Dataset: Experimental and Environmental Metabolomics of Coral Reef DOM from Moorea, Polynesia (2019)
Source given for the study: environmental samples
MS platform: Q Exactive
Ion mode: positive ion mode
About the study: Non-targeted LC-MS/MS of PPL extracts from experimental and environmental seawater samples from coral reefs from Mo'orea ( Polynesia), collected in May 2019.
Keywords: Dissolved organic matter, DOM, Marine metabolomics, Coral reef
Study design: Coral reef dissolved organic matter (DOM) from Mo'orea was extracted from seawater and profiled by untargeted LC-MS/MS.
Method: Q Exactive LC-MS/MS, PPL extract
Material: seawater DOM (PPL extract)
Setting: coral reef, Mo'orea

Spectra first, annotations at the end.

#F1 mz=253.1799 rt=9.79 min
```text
85.065	100% C5H9O+
95.086	13% C7H11+
107.086	38% C8H11+
109.101	14% C8H13+
113.060	30% C6H9O2+
119.086	17% C9H11+
121.101	20% C9H13+
123.117	14% C9H15+
125.096	22% C8H13O+
133.101	16% C10H13+
135.117	13% C10H15+
137.096	12% C9H13O+
151.112	22% C10H15O+
159.117	23% C12H15+
175.148	18% C13H19+
177.127	24% C12H17O+
193.159	12% C13H21O+
197.117	33% C11H17O3+
199.148	16% C15H19+
209.154	53% C13H21O2+
217.159	16% C15H21O+
235.169	44% C15H23O2+
```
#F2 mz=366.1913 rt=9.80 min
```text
107.086	2%
129.070	33% C10H9+
141.070	4%
143.086	9% C11H11+
157.101	13% C12H13+
167.086	20% C13H11+
185.096	100% C13H13O+
217.123	23% C14H17O2+
289.143	6% C17H21O4+
317.138	8% C18H21O5+
331.191	2%
335.149	5% C18H23O6+
```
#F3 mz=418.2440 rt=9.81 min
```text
81.070	3%
83.049	6% C5H7O+
93.070	3%
95.086	3%
101.060	18% C5H9O2+
105.070	3%
107.086	3%
109.101	3%
111.044	44% C6H7O2+
119.086	3%
121.101	3%
129.055	48% C6H9O3+
133.101	3%
137.096	2%
143.086	2%
147.065	22% C6H11O4+
183.102	38% C10H15O3+
201.112	100% C10H17O4+
255.159	20% C14H23O4+
273.170	2%
329.160	5% C16H25O7+
401.218	58% C20H33O8+
```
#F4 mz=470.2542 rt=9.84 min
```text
128.143	4%
129.070	4% C10H9+
131.086	3%
143.086	10% C11H11+
145.101	15% C11H13+
155.086	3%
157.101	3%
159.081	5% C11H11O+
171.081	100% C12H11O+
173.096	15% C12H13O+
185.096	6% C13H13O+
209.096	7% C15H13O+
213.091	4%
227.107	4%
259.133	2%
325.158	2%
339.174	6% C25H23O+
349.159	4%
367.169	12% C26H23O2+
371.201	3%
385.180	7% C26H25O3+
417.206	7% C27H29O4+
```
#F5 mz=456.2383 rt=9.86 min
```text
105.070	24% C8H9+
129.070	13% C10H9+
131.086	21% C10H11+
143.086	25% C11H11+
145.101	16% C11H13+
157.065	17% C11H9O+
157.101	13% C12H13+
159.081	15% C11H11O+
171.081	100% C12H11O+
183.080	16% C13H11O+
185.096	18% C13H13O+
211.076	51% C14H11O2+
213.091	24% C14H13O2+
225.091	13% C15H13O2+
231.102	28% C14H15O3+
293.116	17%
325.159	41% C24H21O+
343.169	43% C24H23O2+
353.154	41% C25H21O2+
361.178	16%
371.164	94% C25H23O3+
389.175	49% C25H25O4+
```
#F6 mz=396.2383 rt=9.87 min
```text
89.060	5%
117.091	24% C6H13O2+
129.070	2%
135.102	18% C6H15O3+
141.070	13% C11H9+
143.085	30% C11H11+
157.101	6% C12H13+
167.086	62% C13H11+
183.080	18% C13H11O+
185.096	100% C13H13O+
217.122	28% C14H17O2+
227.107	24%
257.117	5%
289.143	44%
379.212	3%
```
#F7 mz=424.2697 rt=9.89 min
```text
81.070	67% C6H9+
89.060	100%
93.070	77% C7H9+
95.086	73% C7H11+
105.034	50% C7H5O+
107.086	66% C8H11+
109.065	40% C7H9O+
109.101	63% C8H13+
119.086	42% C9H11+
121.101	51% C9H13+
133.086	45%
133.101	69% C10H13+
135.117	55% C10H15+
143.086	46% C11H11+
145.101	40% C11H13+
153.128	62% C10H17O+
157.102	39% C12H13+
195.123	69% C8H19O5+
217.123	51% C14H17O2+
278.220	77%
357.209	45%
375.179	42%
```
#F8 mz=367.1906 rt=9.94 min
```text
83.086	20% C6H11+
91.054	15% C7H7+
93.070	11% C7H9+
95.086	12% C7H11+
105.070	30% C8H9+
107.086	13% C8H11+
119.086	12% C9H11+
121.101	10% C9H13+
129.070	18% C10H9+
131.086	100% C10H11+
133.101	11% C10H13+
143.086	25% C11H11+
145.101	15% C11H13+
155.086	17% C12H11+
157.101	12% C12H13+
159.081	32% C11H11O+
171.081	21% C12H11O+
173.096	28% C12H13O+
185.096	17% C13H13O+
285.164	27% C22H21+
313.159	23% C23H21O+
331.168	25%
```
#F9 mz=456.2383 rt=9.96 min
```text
105.070	10% C8H9+
129.070	7% C10H9+
131.086	9% C10H11+
143.086	20% C11H11+
145.101	8% C11H13+
157.101	11% C12H13+
159.081	11% C11H11O+
171.081	100% C12H11O+
183.081	7% C13H11O+
185.096	14% C13H13O+
211.076	17% C14H11O2+
213.091	18% C14H13O2+
245.117	37% C15H17O3+
283.149	12%
307.148	9% C24H19+
325.159	26% C24H21O+
353.154	11% C25H21O2+
357.185	37% C25H25O2+
371.164	30% C25H23O3+
389.174	13% C25H25O4+
403.191	15% C26H27O4+
421.201	9% C26H29O5+
```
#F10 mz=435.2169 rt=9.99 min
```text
105.070	6% C8H9+
129.070	13% C10H9+
131.086	7% C10H11+
143.086	36% C11H11+
145.101	17% C11H13+
155.086	14% C12H11+
159.081	10% C11H11O+
171.081	100% C12H11O+
171.117	24% C13H15+
185.096	24% C13H13O+
199.112	8% C14H15O+
209.096	7% C15H13O+
227.107	23% C15H15O2+
259.133	25% C16H19O3+
295.149	11%
297.164	36% C23H21+
321.164	11% C25H21+
339.174	23% C25H23O+
367.169	7% C26H23O2+
371.201	43% C26H27O2+
385.179	7%
417.206	10% C27H29O4+
```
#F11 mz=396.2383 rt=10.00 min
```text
89.060	4%
101.060	4%
117.091	20% C6H13O2+
129.070	100% C10H9+
141.070	3%
143.086	6% C11H11+
157.101	32% C12H13+
167.086	20% C13H11+
185.096	65% C13H13O+
189.091	9% C12H13O2+
213.091	2%
217.122	47% C14H17O2+
227.107	3%
229.122	7%
245.117	2%
257.117	7%
263.128	2%
289.143	25%
319.190	9% C19H27O4+
379.212	3%
```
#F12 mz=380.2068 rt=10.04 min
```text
143.086	9% C11H11+
154.123	5% C9H16NO+
181.101	6% C14H13+
185.096	4% C13H13O+
193.101	5% C15H13+
195.117	5% C15H15+
197.096	30% C14H13O+
199.112	12% C14H15O+
203.107	5% C13H15O2+
211.112	13%
221.096	27%
223.112	7%
225.091	80%
227.107	3%
239.107	62%
249.091	8% C17H13O2+
253.122	3%
257.117	10%
267.102	100% C17H15O3+
271.133	19% C17H19O3+
299.128	71% C18H19O4+
331.153	5%
```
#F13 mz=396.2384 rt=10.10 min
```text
89.060	6%
117.091	54% C6H13O2+
129.070	12% C10H9+
143.086	13% C11H11+
157.101	29% C12H13+
167.086	5% C13H11+
171.080	25% C12H11O+
185.096	77% C13H13O+
189.091	2%
213.091	100% C14H13O2+
217.122	13% C14H17O2+
245.117	6%
289.143	6%
```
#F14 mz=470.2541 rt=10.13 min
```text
89.060	24%
105.070	12% C8H9+
117.070	12% C9H9+
129.070	12% C10H9+
131.086	18% C10H11+
133.086	13%
143.086	26% C11H11+
157.065	18% C11H9O+
159.081	20% C11H11O+
171.081	100% C12H11O+
173.096	16% C12H13O+
185.096	31% C13H13O+
197.096	13% C14H13O+
213.091	9% C14H13O2+
225.091	13% C15H13O2+
325.159	27% C24H21O+
335.143	29%
353.154	41% C25H21O2+
357.185	10% C25H25O2+
371.163	14%
385.181	13% C26H25O3+
403.191	24% C26H27O4+
```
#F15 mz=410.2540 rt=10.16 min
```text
117.091	15% C6H13O2+
143.085	5% C11H11+
155.085	29% C12H11+
157.101	9% C12H13+
171.117	4%
175.075	2%
181.101	91% C14H13+
199.112	100% C14H15O+
199.169	4% C12H23O2+
203.106	4% C13H15O2+
227.107	5%
231.138	11% C15H19O2+
241.122	2%
243.138	16%
271.133	27%
273.148	4%
303.159	9%
333.206	20% C20H29O4+
361.201	3%
379.211	7% C21H31O6+
393.227	2%
```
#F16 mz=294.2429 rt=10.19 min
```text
79.054	22% C6H7+
81.070	27% C6H9+
93.070	31% C7H9+
95.049	23% C6H7O+
95.086	17% C7H11+
97.101	15% C7H13+
105.070	16% C8H9+
107.086	44% C8H11+
109.101	15% C8H13+
121.101	14% C9H13+
125.096	24% C8H13O+
133.101	18% C10H13+
135.080	20% C9H11O+
135.117	15% C10H15+
147.117	16% C11H15+
149.133	13% C11H17+
151.112	35% C10H15O+
153.091	18% C9H13O2+
161.132	20% C12H17+
170.118	100% C9H16NO2+
277.216	95% C18H29O2+
294.244	13% C18H32NO2+ precursor
```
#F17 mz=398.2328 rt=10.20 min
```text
91.054	18% C7H7+
97.065	19% C6H9O+
105.070	24% C8H9+
117.070	16% C9H9+
129.070	19% C10H9+
131.086	100% C10H11+
143.086	38% C11H11+
145.101	36% C11H13+
155.086	43% C12H11+
157.101	16% C12H13+
159.081	85% C11H11O+
171.081	26% C12H11O+
173.096	16% C12H13O+
185.096	48% C13H13O+
187.112	45% C13H15O+
191.107	21% C12H15O2+
215.107	62% C14H15O2+
285.164	56% C22H21+
303.171	17%
313.158	78% C23H21O+
331.168	62%
363.193	23%
```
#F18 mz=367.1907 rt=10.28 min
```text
85.101	3%
91.054	8% C7H7+
105.070	9% C8H9+
117.070	15% C9H9+
129.070	9% C10H9+
131.086	100% C10H11+
143.086	7% C11H11+
145.065	9% C10H9O+
145.101	9% C11H13+
155.086	5% C12H11+
157.065	29% C11H9O+
159.081	4% C11H11O+
171.081	18% C12H11O+
177.091	4% C11H13O2+
203.106	4% C13H15O2+
211.112	7% C15H15O+
239.107	7% C16H15O2+
271.148	15% C21H19+
281.133	3%
289.159	4% C21H21O+
299.143	20% C22H19O+
317.154	21% C22H21O2+
```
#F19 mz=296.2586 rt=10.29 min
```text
79.054	10% C6H7+
81.070	52% C6H9+
83.086	9% C6H11+
93.070	17% C7H9+
95.086	53% C7H11+
105.070	15% C8H9+
107.086	18% C8H11+
109.101	54% C8H13+
119.086	17% C9H11+
121.101	20% C9H13+
123.117	22% C9H15+
127.112	72% C8H15O+
131.086	10% C10H11+
133.101	9% C10H13+
135.117	41% C10H15+
149.133	10% C11H17+
153.127	15% C10H17O+
169.122	39% C10H17O2+
243.211	15% C18H27+
261.221	28% C18H29O+
279.232	100% C18H31O2+
296.259	27% C18H34NO2+ precursor
```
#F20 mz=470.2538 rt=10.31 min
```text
105.070	18% C8H9+
131.086	19% C10H11+
143.086	11% C11H11+
145.065	9% C10H9O+
145.101	20% C11H13+
155.086	14% C12H11+
157.065	25% C11H9O+
171.081	17% C12H11O+
183.081	21% C13H11O+
199.075	39% C13H11O2+
201.091	9% C13H13O2+
211.075	53% C14H11O2+
225.091	22% C15H13O2+
293.116	17%
311.144	10%
325.159	20% C24H21O+
343.169	11% C24H23O2+
353.154	47% C25H21O2+
361.180	11% C24H25O3+
371.164	100% C25H23O3+
389.175	58% C25H25O4+
403.191	24% C26H27O4+
```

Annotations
F1 (253.1799): Ion C15H25O3+, likely [M+H]+ of C15H24O3; structure open. (p = 0.86)
F2 (366.1913): Composition C19H28NO6+; not identified further.
F3 (418.2440): Composition C20H36NO8+; not identified further. (p = 1.00)
F4 (470.2542): Ion C27H36NO6+, likely [M+NH4]+ of C27H32O6; structure open. (p = 0.95)
F5 (456.2383): Ion C26H34NO6+, likely [M+NH4]+ of C26H30O6; structure open. (p = 0.94)
F6 (396.2383): Ion C21H34NO6+, likely [M+NH4]+ of C21H30O6; structure open.
F7 (424.2697): Ion C23H38NO6+, likely [M+NH4]+ of C23H34O6; structure open.
F8 (367.1906): Ion C23H27O4+, likely [M+H]+ of C23H26O4; structure open. (p = 0.92)
F9 (456.2383): Ion C26H34NO6+, likely [M+NH4]+ of C26H30O6; structure open. (p = 0.97)
F10 (435.2169): Composition C27H31O5+; not identified further. (p = 0.99)
F11 (396.2383): Ion C21H34NO6+, likely [M+NH4]+ of C21H30O6; structure open. (p = 0.95)
F12 (380.2068): Ion C20H30NO6+, likely [M+NH4]+ of C20H26O6; structure open.
F13 (396.2384): Ion C21H34NO6+, likely [M+NH4]+ of C21H30O6; structure open.
F14 (470.2541): Ion C27H36NO6+, likely [M+NH4]+ of C27H32O6; structure open.
F15 (410.2540): Ion C22H36NO6+, likely [M+NH4]+ of C22H32O6; structure open.
F16 (294.2429): Composition C18H32NO2+; not identified further. (p = 0.98)
F17 (398.2328): Ion C24H32NO4+, likely [M+NH4]+ of C24H28O4; structure open.
F18 (367.1907): Composition C23H27O4+; not identified further. (p = 1.00)
F19 (296.2586): Composition C18H34NO2+; not identified further. Likely class: Fatty Acyls.
F20 (470.2538): Ion C27H36NO6+, likely [M+NH4]+ of C27H32O6; structure open.
